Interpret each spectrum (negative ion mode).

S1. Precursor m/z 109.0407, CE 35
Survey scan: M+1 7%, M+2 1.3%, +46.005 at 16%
m/z 40.019 = 0.45 (C2H2N- loss of C3H3NO); 41.998 = 0.28 (CNO- loss of C4H5N); 44.014 = 0.07 (CH2NO- loss of C4H3N); 50.003 = 0.22 (C3N- loss of C2H5NO); 58.030 = 0.18; 64.019 = 0.05 (C4H2N- loss of CH3NO); 65.014 = 0.12 (C3HN2- loss of C2H4O); 65.998 = 0.03; 67.030 = 1.00 (C3H3N2- loss of C2H2O); 68.014 = 0.12 (C3H2NO- loss of C2H3N); 79.030 = 0.11 (C4H3N2- loss of CH2O); 82.030 = 0.20 (C4H4NO- loss of HCN); 109.040 = 0.28 (C5H5N2O- (precursor)).
Result: Ion C5H5N2O-, likely [M-H]- of C5H6N2O; structure open. Estimated probability 0.99. Retention time: 15.0 min.
Structure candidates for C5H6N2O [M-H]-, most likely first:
- N-[(Z)-2-cyanoethenyl]acetamide, CC(=O)NC=CC#N, p=0.48
- N-(1-cyanoethenyl)acetamide, C=C(C#N)NC(C)=O, p=0.08
- other, p=0.44

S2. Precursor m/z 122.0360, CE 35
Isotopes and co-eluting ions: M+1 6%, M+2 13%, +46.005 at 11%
m/z 40.019 = 0.34 (C2H2N- loss of C3H2N2O); 41.014 = 0.62; 41.998 = 1.00 (CNO- loss of C4H4N2); 48.908 = 0.13; 49.052 = 0.12; 52.019 = 0.13 (C3H2N- loss of C2H2N2O); 52.939 = 0.12; 59.014 = 0.22; 60.017 = 0.12; 61.018 = 0.13; 62.021 = 0.17; 65.014 = 0.36 (C3HN2- loss of C2H3NO); 66.035 = 0.24 (C4H4N- loss of CN2O); 79.030 = 0.24 (C4H3N2- loss of HNCO); 82.017 = 0.47 (C3H2N2O-•); 94.030 = 0.22; 96.973 = 0.13; 122.036 = 0.27 (C5H4N3O- (precursor)).
Result: Ion C5H4N3O-, likely [M-H]- of C5H5N3O; structure open. Estimated probability 0.97. Retention time: 15.0 min.
Structure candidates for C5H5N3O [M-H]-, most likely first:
- 3-(1,2,4-oxadiazol-5-yl)propanenitrile, N#CCCc1ncno1, p=0.14
- 2-(2-oxo-1H-imidazol-3-yl)acetonitrile, N#CCn1cc[nH]c1=O, p=0.10
- N#CCc1cc(=O)[nH][nH]1 (in silico), p=0.06
- other, p=0.70

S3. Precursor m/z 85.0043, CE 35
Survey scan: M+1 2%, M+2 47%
m/z 40.006 = 0.21; 40.019 = 0.11; 41.014 = 0.21; 41.998 = 1.00 (CNO- loss of HNCO); 45.993 = 0.69; 57.993 = 0.23 (CNO2- loss of HCN); 57.995 = 0.07; 85.004 = 0.89 (C2HN2O2- (precursor)).
Result: Ion formula C2HN2O2-; adduct and structure open. Estimated probability 0.92. Retention time: 15.0 min.

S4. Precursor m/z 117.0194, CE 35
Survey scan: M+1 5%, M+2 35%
m/z 40.006 = 0.07; 41.998 = 0.14; 59.014 = 0.30 (C2H3O2- loss of C2H2O2); 60.017 = 0.09; 72.953 = 0.04; 73.029 = 1.00 (C3H5O2- loss of CO2); 74.024 = 0.06; 75.008 = 0.10 (C2H3O3- loss of C2H2O); 90.010 = 0.24; 99.008 = 0.06 (C4H3O3- loss of H2O); 117.019 = 0.06 (C4H5O4- (precursor)).
Result: Ion formula C4H5O4-; adduct and structure open. Estimated probability 1.00. Retention time: 15.1 min.

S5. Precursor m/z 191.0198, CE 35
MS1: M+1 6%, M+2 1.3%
m/z 41.998 = 0.05; 43.019 = 0.05; 44.904 = 0.04; 57.034 = 0.22 (C3H5O-); 59.014 = 0.09 (C2H3O2- acetate or sugar cross-ring ion); 67.019 = 0.15 (C4H3O-); 85.029 = 0.57 (C4H5O2-); 87.008 = 0.98 (C3H3O3-); 111.008 = 1.00 (C5H3O3- loss of CH4O4); 142.006 = 0.05; 174.103 = 0.04.
Result: Putatively Citric acid (C6H8O7, [M-H]-): O=C(O)CC(O)(CC(=O)O)C(=O)O. Class: Carboxylic acids and derivatives. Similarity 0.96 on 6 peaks. Retention time: 15.1 min.

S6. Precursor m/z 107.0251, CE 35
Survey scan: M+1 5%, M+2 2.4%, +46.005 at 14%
m/z 40.019 = 0.16 (C2H2N- loss of C3HNO); 41.014 = 1.00; 42.011 = 0.10; 42.018 = 0.12; 52.058 = 0.05; 64.006 = 0.61 (C3N2-•); 65.014 = 0.69 (C3HN2- loss of C2H2O); 65.998 = 0.99 (C3NO- loss of C2H3N); 66.010 = 0.13; 107.025 = 0.19 (C5H3N2O- (precursor)).
Result: Ion formula C5H3N2O-; adduct and structure open. Estimated probability 1.00. Retention time: 15.1 min.

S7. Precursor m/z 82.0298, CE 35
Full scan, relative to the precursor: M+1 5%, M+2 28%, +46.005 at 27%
m/z 40.019 = 1.00 (C2H2N- loss of C2H2O); 41.003 = 0.12 (C2HO- loss of C2H3N); 41.014 = 0.22; 55.019 = 0.03; 64.019 = 0.04 (C4H2N- loss of H2O); 65.998 = 0.07 (C3NO- loss of CH4); 67.006 = 0.04; 82.030 = 0.47 (C4H4NO- (precursor)).
Result: Ion formula C4H4NO-; adduct and structure open. Likely class: Organooxygen compounds. Estimated probability 1.00. Retention time: 15.2 min.

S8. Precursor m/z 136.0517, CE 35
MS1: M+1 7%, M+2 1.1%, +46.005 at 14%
m/z 40.019 = 0.68 (C2H2N- loss of C4H4N2O); 41.014 = 0.34; 41.998 = 1.00 (CNO- loss of C5H6N2); 59.014 = 0.51; 65.014 = 0.38 (C3HN2- loss of C3H5NO); 65.998 = 0.10 (C3NO- loss of C3H6N2); 66.035 = 0.11 (C4H4N- loss of C2H2N2O); 67.030 = 0.87 (C3H3N2- loss of C3H3NO); 79.030 = 0.34 (C4H3N2- loss of C2H3NO); 82.030 = 0.18 (C4H4NO- loss of C2H2N2); 83.887 = 0.12; 95.025 = 0.19 (C4H3N2O- loss of C2H3N); 96.033 = 0.23 (C4H4N2O-•); 106.041 = 0.17 (C5H4N3- loss of CH2O); 109.040 = 0.65 (C5H5N2O- loss of HCN); 136.051 = 0.11 (C6H6N3O- (precursor)).
Result: Ion C6H6N3O-, likely [M-H]- of C6H7N3O; structure open. Estimated probability 0.99. Retention time: 15.2 min.

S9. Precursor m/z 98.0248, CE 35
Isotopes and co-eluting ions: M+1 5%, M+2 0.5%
m/z 40.019 = 1.00 (C2H2N- loss of C2H2O2); 41.014 = 0.08; 41.998 = 0.16 (CNO- loss of C3H4O); 50.003 = 0.05 (C3N- loss of CH4O2); 52.019 = 0.04 (C3H2N- loss of CH2O2); 66.010 = 0.03; 80.014 = 0.03; 98.024 = 0.58 (C4H4NO2- (precursor)).
Result: Ion formula C4H4NO2-; adduct and structure open. Estimated probability 1.00. Retention time: 15.1 min.

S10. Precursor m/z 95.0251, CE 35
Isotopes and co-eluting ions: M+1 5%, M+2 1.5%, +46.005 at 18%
m/z 40.019 = 0.33 (C2H2N- loss of C2HNO); 41.003 = 0.12 (C2HO- loss of C2H2N2); 41.014 = 0.11; 41.042 = 0.05; 41.998 = 0.92 (CNO- loss of C3H3N); 44.014 = 0.33; 50.003 = 1.00 (C3N- loss of CH3NO); 52.019 = 0.11 (C3H2N- loss of HNCO); 59.967 = 0.06; 65.014 = 0.28 (C3HN2- loss of CH2O); 65.998 = 0.11 (C3NO- loss of CH3N); 67.030 = 0.12 (C3H3N2- loss of CO); 68.014 = 0.89 (C3H2NO- loss of HCN); 76.970 = 0.72; 91.101 = 0.05; 95.025 = 0.50 (C4H3N2O- (precursor)).
Result: Ion formula C4H3N2O-; adduct and structure open. Estimated probability 1.00. Retention time: 15.2 min.

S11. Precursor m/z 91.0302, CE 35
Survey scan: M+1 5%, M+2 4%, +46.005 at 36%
m/z 40.019 = 0.70; 44.998 = 0.15; 50.003 = 1.00 (C3N- loss of C2H3N); 64.006 = 0.15 (C3N2-•); 64.019 = 0.17 (C4H2N- loss of HCN); 72.993 = 0.04; 91.030 = 0.78 (C5H3N2- (precursor)).
Result: Ion formula C5H3N2-; adduct and structure open. Estimated probability 1.00. Retention time: 15.2 min.

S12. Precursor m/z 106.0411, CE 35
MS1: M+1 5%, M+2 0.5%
m/z 41.014 = 1.00; 45.993 = 0.15; 64.019 = 0.08 (C4H2N- loss of CH2N2); 65.014 = 0.09 (C3HN2- loss of C2H3N); 106.041 = 0.25 (C5H4N3- (precursor)).
Result: Ion C5H4N3-, likely [M-H]- of C5H5N3; structure open. Estimated probability 0.89. Retention time: 15.1 min.
Structure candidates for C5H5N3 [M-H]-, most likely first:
- 5-ethynyl-1H-imidazol-2-amine, C#Cc1cnc(N)[nH]1, p=0.20
- CC(CC#N)=NC#N (in silico), p=0.04
- other, p=0.76

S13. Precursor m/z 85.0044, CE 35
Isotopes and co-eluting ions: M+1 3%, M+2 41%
m/z 40.006 = 0.10; 40.019 = 0.12; 41.014 = 0.23; 41.022 = 0.16; 41.998 = 1.00 (CNO- loss of HNCO); 45.993 = 0.42; 57.993 = 0.18 (CNO2- loss of HCN); 81.927 = 0.04; 85.004 = 0.86 (C2HN2O2- (precursor)).
Result: Ion formula C2HN2O2-; adduct and structure open. Estimated probability 0.92. Retention time: 15.1 min.

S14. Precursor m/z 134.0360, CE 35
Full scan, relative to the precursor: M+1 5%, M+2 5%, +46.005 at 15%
m/z 40.019 = 0.41 (C2H2N- loss of C4H2N2O); 41.998 = 0.52 (CNO- loss of C5H4N2); 42.957 = 0.13; 53.899 = 0.13; 59.014 = 0.28; 64.006 = 0.35 (C3N2-•); 65.014 = 1.00 (C3HN2- loss of C3H3NO); 65.985 = 0.14; 65.998 = 0.62 (C3NO- loss of C3H4N2); 80.879 = 0.12; 91.030 = 0.21 (C5H3N2- loss of HNCO); 92.025 = 0.17 (C4H2N3- loss of C2H2O); 107.025 = 0.74 (C5H3N2O- loss of HCN); 107.036 = 0.24; 134.036 = 0.47 (C6H4N3O- (precursor)).
Result: Ion C6H4N3O-, likely [M-H]- of C6H5N3O; structure open. Estimated probability 0.98. Retention time: 15.1 min.

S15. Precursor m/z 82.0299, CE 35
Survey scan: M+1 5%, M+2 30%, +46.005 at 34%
m/z 40.019 = 1.00 (C2H2N- loss of C2H2O); 40.058 = 0.05; 41.003 = 0.13 (C2HO- loss of C2H3N); 41.014 = 0.36; 42.917 = 0.05; 62.058 = 0.05; 64.019 = 0.08 (C4H2N- loss of H2O); 65.998 = 0.09 (C3NO- loss of CH4); 66.010 = 0.09; 67.006 = 0.06; 82.030 = 0.57 (C4H4NO- (precursor)).
Result: Ion C4H4NO-, likely [M-H]- of C4H5NO; structure open. Likely class: Organooxygen compounds. Estimated probability 0.98. Retention time: 15.0 min.
Structure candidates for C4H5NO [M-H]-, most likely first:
- 3-oxobutanenitrile, CC(=O)CC#N, p=0.43
- other, p=0.57

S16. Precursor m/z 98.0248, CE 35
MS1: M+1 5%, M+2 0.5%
m/z 41.014 = 0.95; 41.998 = 1.00 (CNO- loss of C3H4O); 50.003 = 0.04; 55.019 = 0.06 (C3H3O- loss of HNCO); 80.963 = 0.07.
Result: Ion formula C4H4NO2-; adduct and structure open. Estimated probability 0.98. Retention time: 15.0 min.

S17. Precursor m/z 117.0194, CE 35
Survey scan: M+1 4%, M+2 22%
m/z 40.006 = 0.03; 41.998 = 0.11; 57.009 = 0.03; 59.014 = 0.21 (C2H3O2- loss of C2H2O2); 73.029 = 1.00 (C3H5O2- loss of CO2); 74.025 = 0.04; 75.008 = 0.08 (C2H3O3- loss of C2H2O); 90.009 = 0.10; 99.009 = 0.05 (C4H3O3- loss of H2O); 117.019 = 0.10 (C4H5O4- (precursor)).
Result: Ion formula C4H5O4-; adduct and structure open. Estimated probability 1.00. Retention time: 15.0 min.

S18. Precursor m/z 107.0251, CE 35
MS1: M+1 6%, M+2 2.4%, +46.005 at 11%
m/z 40.019 = 0.16 (C2H2N- loss of C3HNO); 41.014 = 1.00; 42.011 = 0.11; 42.018 = 0.13; 64.006 = 0.53 (C3N2-•); 64.019 = 0.08 (C4H2N- loss of HNCO); 65.014 = 0.76 (C3HN2- loss of C2H2O); 65.998 = 0.72 (C3NO- loss of C2H3N); 66.009 = 0.12; 107.025 = 0.15 (C5H3N2O- (precursor)).
Result: Ion formula C5H3N2O-; adduct and structure open. Estimated probability 1.00. Retention time: 15.2 min.

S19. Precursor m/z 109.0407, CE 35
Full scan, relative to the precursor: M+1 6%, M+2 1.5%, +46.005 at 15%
m/z 40.019 = 0.86 (C2H2N- loss of C3H3NO); 41.014 = 0.15; 41.998 = 1.00 (CNO- loss of C4H5N); 42.967 = 0.09; 44.017 = 0.12; 47.901 = 0.11; 50.003 = 0.36 (C3N- loss of C2H5NO); 65.998 = 0.58 (C3NO- loss of C2H5N); 68.014 = 0.56 (C3H2NO- loss of C2H3N); 71.923 = 0.10; 92.060 = 0.10.
Result: Ion C5H5N2O-, likely [M-H]- of C5H6N2O; structure open. Estimated probability 0.98. Retention time: 15.0 min.
Structure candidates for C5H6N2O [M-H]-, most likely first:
- 2-amino-1H-pyridin-4-one, Nc1cc(=O)cc[nH]1, p=0.07
- 2-methyl-1H-pyrimidin-6-one, Cc1nccc(=O)[nH]1, p=0.05
- other, p=0.88

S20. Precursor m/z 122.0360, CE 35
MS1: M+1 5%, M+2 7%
m/z 40.019 = 0.24 (C2H2N- loss of C3H2N2O); 41.014 = 0.67; 41.998 = 1.00 (CNO- loss of C4H4N2); 59.014 = 0.17; 60.017 = 0.16; 61.018 = 0.12; 62.021 = 0.09; 65.014 = 0.38 (C3HN2- loss of C2H3NO); 67.030 = 0.14 (C3H3N2- loss of C2HNO); 68.014 = 0.12 (C3H2NO- loss of C2H2N2); 71.003 = 0.08; 79.030 = 0.27 (C4H3N2- loss of HNCO); 82.017 = 0.39 (C3H2N2O-•); 94.030 = 0.18; 103.040 = 0.07; 122.036 = 0.29 (C5H4N3O- (precursor)).
Result: Ion formula C5H4N3O-; adduct and structure open. Estimated probability 1.00. Retention time: 15.1 min.

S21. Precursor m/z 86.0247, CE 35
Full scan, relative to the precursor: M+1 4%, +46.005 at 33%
m/z 40.019 = 0.32 (C2H2N- loss of CH2O2); 41.003 = 0.10 (C2HO- loss of CH3NO); 41.998 = 0.99 (CNO- loss of C2H4O); 42.910 = 0.08; 43.019 = 0.11 (C2H3O- loss of HNCO); 44.014 = 1.00 (CH2NO- loss of C2H2O); 44.998 = 0.12 (CHO2- loss of C2H3N); 59.014 = 0.09 (C2H3O2- loss of HCN); 86.024 = 0.32 (C3H4NO2- (precursor)).
Result: Ion formula C3H4NO2-; adduct and structure open. Estimated probability 0.99. Retention time: 15.1 min.

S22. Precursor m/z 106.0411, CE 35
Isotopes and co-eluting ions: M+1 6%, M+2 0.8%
m/z 41.014 = 1.00; 45.993 = 0.10; 64.019 = 0.08 (C4H2N- loss of CH2N2); 65.014 = 0.10 (C3HN2- loss of C2H3N); 106.041 = 0.24 (C5H4N3- (precursor)).
Result: Ion formula C5H4N3-; adduct and structure open. Estimated probability 1.00. Retention time: 15.2 min.

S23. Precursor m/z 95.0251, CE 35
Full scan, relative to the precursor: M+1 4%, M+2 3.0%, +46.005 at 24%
m/z 40.019 = 0.20 (C2H2N- loss of C2HNO); 41.003 = 0.07 (C2HO- loss of C2H2N2); 41.014 = 0.09; 41.998 = 1.00 (CNO- loss of C3H3N); 44.014 = 0.26; 50.003 = 0.98 (C3N- loss of CH3NO); 59.923 = 0.05; 65.014 = 0.24 (C3HN2- loss of CH2O); 65.998 = 0.17 (C3NO- loss of CH3N); 67.030 = 0.19 (C3H3N2- loss of CO); 68.014 = 0.97 (C3H2NO- loss of HCN); 76.970 = 0.47; 87.096 = 0.06; 89.080 = 0.05; 95.025 = 0.62 (C4H3N2O- (precursor)).
Result: Ion C4H3N2O-, likely [M-H]- of C4H4N2O; structure open. Estimated probability 0.98. Retention time: 15.0 min.
Structure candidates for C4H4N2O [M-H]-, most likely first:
- N-(2-cyanoethenyl)formamide, N#CC=CNC=O, p=0.12
- 1H-pyrimidin-6-one, O=c1ccnc[nH]1, p=0.05
- OC=C1C=NN=C1, p=0.03
- other, p=0.80

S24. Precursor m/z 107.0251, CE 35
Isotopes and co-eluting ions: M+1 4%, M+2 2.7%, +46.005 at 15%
m/z 40.019 = 0.25 (C2H2N- loss of C3HNO); 41.014 = 0.75; 42.011 = 0.07; 42.018 = 0.08; 44.998 = 0.13; 47.002 = 0.09; 64.006 = 0.47 (C3N2-•); 64.019 = 0.08 (C4H2N- loss of HNCO); 65.014 = 0.64 (C3HN2- loss of C2H2O); 65.998 = 1.00 (C3NO- loss of C2H3N); 78.097 = 0.07; 107.025 = 0.10 (C5H3N2O- (precursor)).
Result: Ion formula C5H3N2O-; adduct and structure open. Estimated probability 1.00. Retention time: 15.0 min.

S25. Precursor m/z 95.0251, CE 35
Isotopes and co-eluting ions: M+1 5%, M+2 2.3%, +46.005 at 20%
m/z 40.019 = 0.24 (C2H2N- loss of C2HNO); 41.014 = 0.14; 41.998 = 0.88 (CNO- loss of C3H3N); 44.014 = 0.23; 50.003 = 1.00 (C3N- loss of CH3NO); 52.019 = 0.07 (C3H2N- loss of HNCO); 65.014 = 0.25 (C3HN2- loss of CH2O); 65.998 = 0.10 (C3NO- loss of CH3N); 67.030 = 0.10 (C3H3N2- loss of CO); 68.014 = 0.74 (C3H2NO- loss of HCN); 76.970 = 0.53; 95.025 = 0.41 (C4H3N2O- (precursor)).
Result: Ion C4H3N2O-, likely [M-H]- of C4H4N2O; structure open. Estimated probability 0.98. Retention time: 15.1 min.
Structure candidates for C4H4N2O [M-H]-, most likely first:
- N-(2-cyanoethenyl)formamide, N#CC=CNC=O, p=0.12
- 1H-pyrimidin-6-one, O=c1ccnc[nH]1, p=0.05
- OC=C1C=NN=C1, p=0.03
- other, p=0.80

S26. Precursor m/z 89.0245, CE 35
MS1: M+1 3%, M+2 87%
m/z 41.003 = 0.38 (C2HO- loss of CH4O2); 41.998 = 0.22; 43.019 = 1.00 (C2H3O- loss of CH2O2); 45.993 = 0.19; 59.014 = 0.68 (C2H3O2- loss of CH2O); 62.003 = 0.14; 79.928 = 0.06; 89.024 = 0.66 (C3H5O3- (precursor)).
Result: Ion formula C3H5O3-; adduct and structure open. Estimated probability 1.00. Retention time: 15.1 min.

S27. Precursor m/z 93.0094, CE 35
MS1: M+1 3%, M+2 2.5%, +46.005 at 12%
m/z 40.046 = 0.03; 59.014 = 0.03; 60.017 = 0.66; 64.006 = 0.39 (C3N2-•); 65.014 = 0.68 (C3HN2- loss of CO); 65.998 = 1.00 (C3NO- loss of HCN); 74.050 = 0.03; 93.009 = 0.53 (C4HN2O- (precursor)).
Result: Ion C4HN2O-, likely [M-H]- of C4H2N2O; structure open. Estimated probability 0.95. Retention time: 15.1 min.
Structure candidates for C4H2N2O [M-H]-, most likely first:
- 2-(hydroxymethylidene)propanedinitrile, N#CC(C#N)=CO, p=0.31
- other, p=0.69

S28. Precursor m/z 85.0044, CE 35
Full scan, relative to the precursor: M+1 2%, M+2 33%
m/z 40.006 = 0.17; 40.019 = 0.12; 41.014 = 0.21; 41.016 = 0.06; 41.022 = 0.17; 41.998 = 1.00 (CNO- loss of HNCO); 45.993 = 0.39; 57.993 = 0.15 (CNO2- loss of HCN); 57.995 = 0.05; 85.004 = 0.47 (C2HN2O2- (precursor)).
Result: Ion formula C2HN2O2-; adduct and structure open. Estimated probability 0.92. Retention time: 15.2 min.

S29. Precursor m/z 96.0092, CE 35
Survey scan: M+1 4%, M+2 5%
m/z 40.019 = 0.39 (C2H2N- loss of C2O2); 41.003 = 0.32 (C2HO- loss of C2HNO); 41.014 = 0.19; 41.998 = 0.52 (CNO- loss of C3H2O); 44.014 = 0.08; 50.003 = 1.00 (C3N- loss of CH2O2); 51.007 = 0.08; 52.019 = 0.26 (C3H2N- loss of CO2); 65.998 = 0.18 (C3NO- loss of CH2O); 68.014 = 0.71 (C3H2NO- loss of CO); 96.009 = 0.19 (C4H2NO2- (precursor)).
Result: Ion formula C4H2NO2-; adduct and structure open. Estimated probability 1.00. Retention time: 15.1 min.

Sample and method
Species: Homo sapiens
Mass spectrometer: Thermo Orbitrap Fusion Lumos Tribrid
Preparation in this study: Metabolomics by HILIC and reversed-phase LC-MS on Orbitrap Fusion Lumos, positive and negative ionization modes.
Sample metadata: treatment: rapamycin (mTOR inhibitor); material: CAR-T cells; method: HILIC negative mode; health: leukemia, short-term responder to CD19 CAR T therapy; outcome: Short term responders
Project: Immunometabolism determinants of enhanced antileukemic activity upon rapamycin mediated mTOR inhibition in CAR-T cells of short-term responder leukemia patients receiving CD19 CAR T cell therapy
